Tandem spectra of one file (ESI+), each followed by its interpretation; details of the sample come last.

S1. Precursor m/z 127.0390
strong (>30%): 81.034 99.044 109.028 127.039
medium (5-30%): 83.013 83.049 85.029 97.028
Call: The ion is C6H7O3+. (p = 1.00). RT 5 s.
Assigned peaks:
  127.039 = C6H7O3+ (precursor)
  109.028 = C6H5O2+ (H2O lost)
  99.044 = C5H7O2+ (CO lost)
  97.028 = C5H5O2+ (CH2O lost)
  85.029 = C4H5O2+ (C2H2O lost)
  83.049 = C5H7O+ (CO2 lost)
  83.013 = C4H3O2+ (C2H4O lost)
  81.034 = C5H5O+ (CH2O2 lost)

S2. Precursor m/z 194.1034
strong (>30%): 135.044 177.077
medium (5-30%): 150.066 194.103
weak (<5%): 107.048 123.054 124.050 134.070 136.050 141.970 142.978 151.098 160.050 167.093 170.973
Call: C8H12N5O+; most likely C8H11N5O as [M+H]+. No structure assigned. (p = 0.96). RT 61 s.
Assigned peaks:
  194.103 = C8H12N5O+ (precursor)
  177.077 = C8H9N4O+ (NH3 lost)
  151.098 = C7H11N4+ (HNCO lost)
  150.066 = C7H8N3O+ (CH4N2 lost)
  124.050 = C5H6N3O+ (C3H6N2 lost)

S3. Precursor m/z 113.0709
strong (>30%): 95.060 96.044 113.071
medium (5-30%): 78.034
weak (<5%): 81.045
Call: C5H9N2O+; most likely C5H8N2O as [M+H]+. No structure assigned. (p = 0.92). RT 64 s.
Assigned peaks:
  113.071 = C5H9N2O+ (precursor)
  96.044 = C5H6NO+ (NH3 lost)
  95.060 = C5H7N2+ (H2O lost)
  78.034 = C5H4N+ (H2O + NH3 lost)
